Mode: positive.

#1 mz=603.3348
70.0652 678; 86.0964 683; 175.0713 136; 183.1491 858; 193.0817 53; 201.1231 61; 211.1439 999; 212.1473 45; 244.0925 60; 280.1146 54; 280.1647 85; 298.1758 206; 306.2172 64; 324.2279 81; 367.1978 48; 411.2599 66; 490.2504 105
Likely formula C26H46N6O10 ([M+H]+, ion C26H47N6O10+). Class: Polypeptides. RT = 167 s

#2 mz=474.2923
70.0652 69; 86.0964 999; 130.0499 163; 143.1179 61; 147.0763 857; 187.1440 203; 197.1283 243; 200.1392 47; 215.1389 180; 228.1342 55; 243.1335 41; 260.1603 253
Likely formula C21H39N5O7 ([M+H]+, ion C21H40N5O7+). RT = 167 s

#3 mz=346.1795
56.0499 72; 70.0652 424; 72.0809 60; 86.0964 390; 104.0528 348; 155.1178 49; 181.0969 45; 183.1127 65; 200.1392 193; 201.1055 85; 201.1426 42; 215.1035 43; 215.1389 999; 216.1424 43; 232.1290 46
Likely formula C15H27N3O4S ([M+H]+, ion C15H28N3O4S+). RT = 168 s.
Possible structures for C15H27N3O4S [M+H]+ (probability): Met-Pro-Val, CSCCC(N)C(=O)N1CCCC1C(=O)NC(C(=O)O)C(C)C 0.32; something else 0.68

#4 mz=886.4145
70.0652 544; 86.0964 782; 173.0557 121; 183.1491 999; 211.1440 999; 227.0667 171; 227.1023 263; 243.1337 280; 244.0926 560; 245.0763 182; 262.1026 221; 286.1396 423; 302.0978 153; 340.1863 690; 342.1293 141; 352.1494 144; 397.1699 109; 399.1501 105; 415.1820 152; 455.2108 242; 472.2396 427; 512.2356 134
Likely formula C37H59N9O16 ([M+H]+, ion C37H60N9O16+). RT = 169 s

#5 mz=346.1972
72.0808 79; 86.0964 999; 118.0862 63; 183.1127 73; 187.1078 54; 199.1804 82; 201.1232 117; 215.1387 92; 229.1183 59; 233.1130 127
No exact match. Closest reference: gamma-Glutamyl-2-aminobutyric acid, CCC(NC(=O)CCC(N)C(=O)O)C(=O)O ([M+H]+ 233.1132), shifted by +113.0841 (+C6H11NO). 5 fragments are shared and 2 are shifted. So [M+H]+ of C15H27N3O6. The formula is firmer than the structure. RT = 170 s

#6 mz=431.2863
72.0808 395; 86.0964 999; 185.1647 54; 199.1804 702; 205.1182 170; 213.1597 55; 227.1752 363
Likely formula C20H38N4O6 ([M+H]+, ion C20H39N4O6+). RT = 171 s

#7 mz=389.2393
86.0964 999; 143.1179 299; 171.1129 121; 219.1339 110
Likely formula C17H32N4O6 ([M+H]+, ion C17H33N4O6+). Class: Polypeptides. RT = 173 s

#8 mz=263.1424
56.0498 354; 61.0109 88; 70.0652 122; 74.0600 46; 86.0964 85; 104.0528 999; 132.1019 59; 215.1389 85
Composition C11H23N2O3S+; not identified further. RT = 174 s

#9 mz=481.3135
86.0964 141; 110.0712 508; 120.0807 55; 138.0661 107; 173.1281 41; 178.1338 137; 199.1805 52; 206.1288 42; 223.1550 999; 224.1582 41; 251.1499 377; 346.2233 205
Likely formula C23H40N6O5 ([M+H]+, ion C23H41N6O5+). Class: Polypeptides. RT = 176 s.
Possible structures for C23H40N6O5 [M+H]+ (probability): CC(C)CC(NC(=O)C(N)Cc1cnc[nH]1)C(=O)NC(CC(C)C)C(=O)NC(C(=O)O)C(C)C (in silico) 0.06; CCC(C)C(NC(=O)C(N)Cc1cnc[nH]1)C(=O)NC(CC(C)C)C(=O)NC(C(=O)O)C(C)C (in silico) 0.04; something else 0.90

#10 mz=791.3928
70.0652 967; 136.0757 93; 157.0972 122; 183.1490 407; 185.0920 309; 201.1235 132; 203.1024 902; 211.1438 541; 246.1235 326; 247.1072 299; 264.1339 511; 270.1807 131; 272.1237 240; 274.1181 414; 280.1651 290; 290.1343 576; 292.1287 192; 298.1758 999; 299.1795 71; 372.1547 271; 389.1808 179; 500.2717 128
Likely formula C36H54N8O12 ([M+H]+, ion C36H55N8O12+). RT = 179 s.
Possible structures for C36H54N8O12 [M+H]+ (probability): CC(C)CC(NC(=O)C1CCCN1C(=O)C(Cc1ccc(O)cc1)NC(=O)C(N)CCC(N)=O)C(=O)NC(CO)C(=O)N1CCCC1C(=O)NC(CO)C(=O)O (in silico) 0.08; CCC(C)C(NC(=O)C1CCCN1C(=O)C(Cc1ccc(O)cc1)NC(=O)C(N)CCC(N)=O)C(=O)NC(CO)C(=O)N1CCCC1C(=O)NC(CO)C(=O)O (in silico) 0.04; something else 0.88

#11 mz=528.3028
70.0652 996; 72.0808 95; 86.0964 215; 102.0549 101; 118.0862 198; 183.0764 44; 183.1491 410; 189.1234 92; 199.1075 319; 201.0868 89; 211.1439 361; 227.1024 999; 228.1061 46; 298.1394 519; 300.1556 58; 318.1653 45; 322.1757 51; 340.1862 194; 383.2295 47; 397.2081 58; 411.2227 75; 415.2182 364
Likely formula C24H41N5O8 ([M+H]+, ion C24H42N5O8+). RT = 179 s.
Possible structures for C24H41N5O8 [M+H]+ (probability): CCC(C)C(N)C(=O)N1CCCC1C(=O)NC(CCC(=O)O)C(=O)NC(C)C(=O)NC(C(=O)O)C(C)C (in silico) 0.14; something else 0.86

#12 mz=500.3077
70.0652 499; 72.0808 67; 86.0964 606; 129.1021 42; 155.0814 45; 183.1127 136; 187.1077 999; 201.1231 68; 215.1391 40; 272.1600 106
Composition C23H42N5O7+; not identified further. RT = 180 s

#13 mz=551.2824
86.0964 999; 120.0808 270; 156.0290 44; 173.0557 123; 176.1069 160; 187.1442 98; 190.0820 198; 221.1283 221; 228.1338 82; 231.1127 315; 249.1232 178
Likely formula C25H38N6O8 ([M+H]+, ion C25H39N6O8+). RT = 181 s.
Possible structures for C25H38N6O8 [M+H]+ (probability): CCC(C)C(NC(=O)C(NC(=O)C(N)Cc1ccccc1)C(C)O)C(=O)NC(CC(N)=O)C(=O)NCC(=O)O (in silico) 0.10; something else 0.90

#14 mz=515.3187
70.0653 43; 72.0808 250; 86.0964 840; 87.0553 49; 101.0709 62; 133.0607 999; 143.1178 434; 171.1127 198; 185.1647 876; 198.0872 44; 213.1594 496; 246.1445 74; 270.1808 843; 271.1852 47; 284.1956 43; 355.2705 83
Likely formula C23H42N6O7 ([M+H]+, ion C23H43N6O7+). RT = 181 s

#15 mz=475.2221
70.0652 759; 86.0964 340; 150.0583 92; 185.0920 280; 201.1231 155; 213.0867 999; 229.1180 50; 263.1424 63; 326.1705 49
Likely formula C20H34N4O7S ([M+H]+, ion C20H35N4O7S+). RT = 183 s.
Possible structures for C20H34N4O7S [M+H]+ (probability): CCC(C)C(NC(=O)C(CC(=O)O)NC(=O)C1CCCN1)C(=O)NC(CCSC)C(=O)O (in silico) 0.14; CSCCC(NC(=O)C(CC(C)C)NC(=O)C(CC(=O)O)NC(=O)C1CCCN1)C(=O)O (in silico) 0.04; something else 0.82

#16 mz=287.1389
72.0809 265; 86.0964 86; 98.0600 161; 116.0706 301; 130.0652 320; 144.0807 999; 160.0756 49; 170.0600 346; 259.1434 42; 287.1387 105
Composition C16H19N2O3+; not identified further. RT = 183 s

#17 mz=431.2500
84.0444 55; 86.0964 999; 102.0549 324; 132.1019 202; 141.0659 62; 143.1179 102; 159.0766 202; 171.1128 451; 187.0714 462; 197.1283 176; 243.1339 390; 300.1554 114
Likely formula C19H34N4O7 ([M+H]+, ion C19H35N4O7+). RT = 183 s

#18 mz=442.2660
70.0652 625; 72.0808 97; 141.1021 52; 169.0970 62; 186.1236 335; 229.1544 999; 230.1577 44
Likely formula C20H35N5O6 ([M+H]+, ion C20H36N5O6+). RT = 184 s.
Possible structures for C20H35N5O6 [M+H]+ (probability): CCC(C)C(NC(=O)C1CCCN1C(=O)C(NC(=O)C(N)CC(N)=O)C(C)C)C(=O)O (in silico) 0.12; CC(C)CC(NC(=O)C1CCCN1C(=O)C(NC(=O)C(N)CC(N)=O)C(C)C)C(=O)O (in silico) 0.06; something else 0.82

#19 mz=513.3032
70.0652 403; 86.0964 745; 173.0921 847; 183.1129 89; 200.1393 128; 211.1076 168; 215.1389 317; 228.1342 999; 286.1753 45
Likely formula C23H40N6O7 ([M+H]+, ion C23H41N6O7+). RT = 185 s

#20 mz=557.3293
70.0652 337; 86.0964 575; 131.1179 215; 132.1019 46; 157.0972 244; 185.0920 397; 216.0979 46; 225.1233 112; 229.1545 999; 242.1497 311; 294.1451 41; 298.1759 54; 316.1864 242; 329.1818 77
Likely formula C25H44N6O8 ([M+H]+, ion C25H45N6O8+). RT = 185 s

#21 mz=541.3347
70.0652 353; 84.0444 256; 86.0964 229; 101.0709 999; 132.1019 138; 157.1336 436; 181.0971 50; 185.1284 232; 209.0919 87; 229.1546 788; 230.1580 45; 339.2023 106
Likely formula C25H44N6O7 ([M+H]+, ion C25H45N6O7+). RT = 189 s

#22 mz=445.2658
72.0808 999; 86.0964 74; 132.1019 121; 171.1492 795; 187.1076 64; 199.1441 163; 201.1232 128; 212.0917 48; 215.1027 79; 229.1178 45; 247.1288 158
Likely formula C20H36N4O7 ([M+H]+, ion C20H37N4O7+). RT = 189 s.
Possible structures for C20H36N4O7 [M+H]+ (probability): CC(C)CC(NC(=O)C(CC(=O)O)NC(=O)C(NC(=O)C(N)C(C)C)C(C)C)C(=O)O (in silico) 0.16; CCC(C)C(NC(=O)C(CC(=O)O)NC(=O)C(NC(=O)C(N)C(C)C)C(C)C)C(=O)O (in silico) 0.05; something else 0.79

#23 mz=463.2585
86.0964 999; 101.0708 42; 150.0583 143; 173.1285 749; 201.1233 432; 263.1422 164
Likely formula C20H38N4O6S ([M+H]+, ion C20H39N4O6S+). RT = 189 s

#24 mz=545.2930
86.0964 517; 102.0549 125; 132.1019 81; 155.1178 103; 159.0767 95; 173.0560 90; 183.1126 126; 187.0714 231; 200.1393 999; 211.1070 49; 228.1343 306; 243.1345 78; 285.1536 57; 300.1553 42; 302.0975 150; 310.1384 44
Likely formula C23H40N6O9 ([M+H]+, ion C23H41N6O9+). Class: Carboxylic acids and derivatives. RT = 192 s

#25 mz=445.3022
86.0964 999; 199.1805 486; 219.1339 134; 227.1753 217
Likely formula C21H40N4O6 ([M+H]+, ion C21H41N4O6+). RT = 192 s

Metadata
Source given for the study: Mammalia
Acquired on: Q Exactive
Preparation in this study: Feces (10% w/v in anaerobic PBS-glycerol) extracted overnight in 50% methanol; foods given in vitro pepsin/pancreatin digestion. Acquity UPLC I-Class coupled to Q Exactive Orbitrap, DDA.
Extract: 50% methanol
Method: LC-MS/MS, Q Exactive, DDA
Material: in vitro digested food
Data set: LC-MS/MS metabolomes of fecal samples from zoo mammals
